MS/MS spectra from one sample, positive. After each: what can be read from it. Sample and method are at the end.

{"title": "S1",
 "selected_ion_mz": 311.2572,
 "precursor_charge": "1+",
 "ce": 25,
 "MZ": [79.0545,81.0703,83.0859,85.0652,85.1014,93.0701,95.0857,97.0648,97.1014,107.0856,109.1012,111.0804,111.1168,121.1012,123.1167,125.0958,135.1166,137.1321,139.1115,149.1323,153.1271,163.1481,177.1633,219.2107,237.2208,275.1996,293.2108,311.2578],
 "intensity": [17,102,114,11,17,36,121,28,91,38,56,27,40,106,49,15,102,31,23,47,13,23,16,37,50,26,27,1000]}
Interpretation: Not annotated. Eluted at 691 s.

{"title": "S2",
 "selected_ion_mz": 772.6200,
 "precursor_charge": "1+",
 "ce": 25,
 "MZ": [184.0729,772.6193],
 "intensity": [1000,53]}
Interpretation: [M+H]+ of PC O-36:2, C44H86NO7P. Estimated probability 0.96. Eluted at 692 s.

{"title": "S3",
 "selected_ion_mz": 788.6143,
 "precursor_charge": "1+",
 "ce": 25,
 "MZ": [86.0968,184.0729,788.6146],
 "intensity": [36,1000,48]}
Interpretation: Likely formula C44H86NO8P ([M+H]+, ion C44H87NO8P+). Estimated probability 0.99. Eluted at 692 s.

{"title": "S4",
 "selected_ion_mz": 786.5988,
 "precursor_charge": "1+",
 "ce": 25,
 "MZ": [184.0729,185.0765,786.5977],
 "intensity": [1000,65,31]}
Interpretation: The ion is C44H85NO8P+. Estimated probability 1.00. Eluted at 692 s.

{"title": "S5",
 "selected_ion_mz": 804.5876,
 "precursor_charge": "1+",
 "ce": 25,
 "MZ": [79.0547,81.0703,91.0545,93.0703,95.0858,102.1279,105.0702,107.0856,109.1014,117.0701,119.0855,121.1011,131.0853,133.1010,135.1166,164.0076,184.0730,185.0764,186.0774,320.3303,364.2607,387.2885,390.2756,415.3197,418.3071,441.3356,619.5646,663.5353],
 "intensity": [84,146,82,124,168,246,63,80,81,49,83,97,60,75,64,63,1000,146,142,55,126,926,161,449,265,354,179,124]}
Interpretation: The ion is C45H84NNaO7P+. This ion alone may not settle the call. Estimated probability 0.92. Eluted at 692 s.

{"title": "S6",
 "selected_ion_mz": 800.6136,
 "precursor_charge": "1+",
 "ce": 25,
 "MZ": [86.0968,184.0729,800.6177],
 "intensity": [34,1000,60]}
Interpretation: Likely formula C45H86NO8P ([M+H]+, ion C45H87NO8P+). Estimated probability 0.98. Eluted at 692 s.

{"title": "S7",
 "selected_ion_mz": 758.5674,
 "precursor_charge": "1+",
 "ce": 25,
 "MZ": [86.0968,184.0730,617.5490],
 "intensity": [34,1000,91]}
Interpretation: The ion is C42H81NO8P+. Estimated probability 1.00. Eluted at 693 s.

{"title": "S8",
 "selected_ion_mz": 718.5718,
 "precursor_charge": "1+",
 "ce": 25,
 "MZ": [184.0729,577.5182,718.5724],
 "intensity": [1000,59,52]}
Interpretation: Likely formula C40H80NO7P ([M+H]+, ion C40H81NO7P+). Estimated probability 0.96. Eluted at 693 s.

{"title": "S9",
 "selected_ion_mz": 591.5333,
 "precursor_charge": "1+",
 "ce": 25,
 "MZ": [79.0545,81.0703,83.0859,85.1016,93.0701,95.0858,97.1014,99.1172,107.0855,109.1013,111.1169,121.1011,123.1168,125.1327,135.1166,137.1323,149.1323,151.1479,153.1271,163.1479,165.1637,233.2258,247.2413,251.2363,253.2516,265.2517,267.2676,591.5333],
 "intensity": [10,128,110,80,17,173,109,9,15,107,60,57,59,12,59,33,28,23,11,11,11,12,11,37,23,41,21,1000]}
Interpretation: The ion is C38H71O4+. Estimated probability 1.00. Eluted at 693 s.

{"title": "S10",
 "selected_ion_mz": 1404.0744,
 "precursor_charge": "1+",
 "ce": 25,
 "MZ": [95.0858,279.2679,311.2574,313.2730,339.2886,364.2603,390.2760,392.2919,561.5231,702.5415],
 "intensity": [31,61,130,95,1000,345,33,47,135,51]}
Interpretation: [2M+H]+ of PE O-34:2, C39H76NO7P. This ion alone may not settle the call. Estimated probability 0.92. Eluted at 693 s.

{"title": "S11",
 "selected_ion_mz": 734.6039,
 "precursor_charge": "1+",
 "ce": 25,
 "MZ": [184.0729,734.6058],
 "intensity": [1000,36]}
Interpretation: Likely formula C41H84NO7P ([M+H]+, ion C41H85NO7P+). Estimated probability 0.99. Eluted at 693 s.

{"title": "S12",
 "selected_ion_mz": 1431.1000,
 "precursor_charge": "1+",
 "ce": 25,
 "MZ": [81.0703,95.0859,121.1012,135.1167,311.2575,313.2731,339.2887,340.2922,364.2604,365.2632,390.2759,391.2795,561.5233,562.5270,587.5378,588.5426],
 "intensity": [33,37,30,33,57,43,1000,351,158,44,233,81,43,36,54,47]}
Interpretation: Unknown. Eluted at 694 s.

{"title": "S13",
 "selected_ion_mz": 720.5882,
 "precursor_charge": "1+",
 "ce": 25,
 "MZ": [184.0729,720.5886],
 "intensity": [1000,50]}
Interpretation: [M+H]+ of PC O-32:0, C40H82NO7P. Estimated probability 0.92. Eluted at 694 s.

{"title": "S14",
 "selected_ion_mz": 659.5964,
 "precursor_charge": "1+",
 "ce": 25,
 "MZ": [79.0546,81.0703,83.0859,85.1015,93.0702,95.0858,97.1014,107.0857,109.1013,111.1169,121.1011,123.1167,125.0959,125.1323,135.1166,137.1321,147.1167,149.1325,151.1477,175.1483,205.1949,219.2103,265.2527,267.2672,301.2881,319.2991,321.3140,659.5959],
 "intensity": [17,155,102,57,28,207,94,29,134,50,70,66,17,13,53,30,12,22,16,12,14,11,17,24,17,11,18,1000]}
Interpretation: Best ion formula, uncertain: C43H79O4+. Eluted at 694 s.

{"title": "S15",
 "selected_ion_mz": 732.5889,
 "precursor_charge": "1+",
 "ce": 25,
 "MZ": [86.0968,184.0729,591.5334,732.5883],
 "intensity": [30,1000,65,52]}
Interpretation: [M+H]+ of PC O-33:1, C41H82NO7P. Estimated probability 0.99. Eluted at 694 s.

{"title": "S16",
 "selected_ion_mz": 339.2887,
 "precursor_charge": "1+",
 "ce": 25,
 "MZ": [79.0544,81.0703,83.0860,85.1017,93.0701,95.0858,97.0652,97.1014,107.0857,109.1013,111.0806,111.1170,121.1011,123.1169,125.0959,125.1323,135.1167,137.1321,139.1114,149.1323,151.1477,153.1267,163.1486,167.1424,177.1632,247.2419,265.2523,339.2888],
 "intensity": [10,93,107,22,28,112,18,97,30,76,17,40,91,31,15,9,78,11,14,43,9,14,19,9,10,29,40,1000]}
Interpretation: The ion is C21H39O3+. Class: Glycerolipids. May be an in-source fragment. Estimated probability 1.00. Eluted at 694 s.

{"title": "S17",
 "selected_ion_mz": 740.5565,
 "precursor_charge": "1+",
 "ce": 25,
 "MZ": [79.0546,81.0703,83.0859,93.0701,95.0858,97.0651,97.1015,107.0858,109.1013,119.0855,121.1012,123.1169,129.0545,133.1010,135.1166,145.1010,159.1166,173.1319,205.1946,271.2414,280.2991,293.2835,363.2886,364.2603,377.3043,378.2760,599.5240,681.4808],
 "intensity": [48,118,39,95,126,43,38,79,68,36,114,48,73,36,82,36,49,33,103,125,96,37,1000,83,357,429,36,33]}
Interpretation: The ion is C42H79NO7P+. Class: Glycerophospholipids. Estimated probability 0.99. Eluted at 695 s.

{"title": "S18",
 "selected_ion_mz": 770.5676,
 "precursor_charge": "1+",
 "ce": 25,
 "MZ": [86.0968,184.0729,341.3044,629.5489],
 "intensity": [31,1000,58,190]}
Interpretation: The ion is C43H81NO8P+. Estimated probability 1.00. Eluted at 695 s.

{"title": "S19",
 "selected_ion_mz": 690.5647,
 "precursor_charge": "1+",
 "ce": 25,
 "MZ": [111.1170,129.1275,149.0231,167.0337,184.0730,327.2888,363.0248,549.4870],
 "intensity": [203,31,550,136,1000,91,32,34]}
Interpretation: No confident match or formula. Eluted at 695 s.

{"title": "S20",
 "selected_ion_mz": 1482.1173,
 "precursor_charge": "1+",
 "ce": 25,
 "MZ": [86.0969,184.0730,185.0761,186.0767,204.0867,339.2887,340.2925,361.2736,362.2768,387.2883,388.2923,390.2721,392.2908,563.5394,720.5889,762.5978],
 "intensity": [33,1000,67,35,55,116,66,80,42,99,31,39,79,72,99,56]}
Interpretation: Unassigned. Eluted at 696 s.

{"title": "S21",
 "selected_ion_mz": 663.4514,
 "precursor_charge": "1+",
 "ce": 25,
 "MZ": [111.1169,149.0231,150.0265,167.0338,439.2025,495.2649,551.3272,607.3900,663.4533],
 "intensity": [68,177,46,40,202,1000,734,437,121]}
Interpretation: C42H63O4P, seen as [M+H]+. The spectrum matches Tris(2,4-di-tert-butylphenyl)phosphate, CC(C)(C)c1ccc(OP(=O)(Oc2ccc(C(C)(C)C)cc2C(C)(C)C)Oc2ccc(C(C)(C)C)cc2C(C)(C)C)c(C(C)(C)C)c1 (MSI level 2). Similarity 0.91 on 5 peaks. Eluted at 696 s.

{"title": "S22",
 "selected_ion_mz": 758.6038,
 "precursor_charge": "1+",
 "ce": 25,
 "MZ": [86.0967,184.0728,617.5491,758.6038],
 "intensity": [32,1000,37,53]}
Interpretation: Likely formula C43H84NO7P ([M+H]+, ion C43H85NO7P+). Estimated probability 0.98. Eluted at 696 s.

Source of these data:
Species: Homo sapiens
Instrument: ABI Sciex 6600 TripleTOF
Material: Cultured cells
Genotype: circLARP2 knockout
Strain: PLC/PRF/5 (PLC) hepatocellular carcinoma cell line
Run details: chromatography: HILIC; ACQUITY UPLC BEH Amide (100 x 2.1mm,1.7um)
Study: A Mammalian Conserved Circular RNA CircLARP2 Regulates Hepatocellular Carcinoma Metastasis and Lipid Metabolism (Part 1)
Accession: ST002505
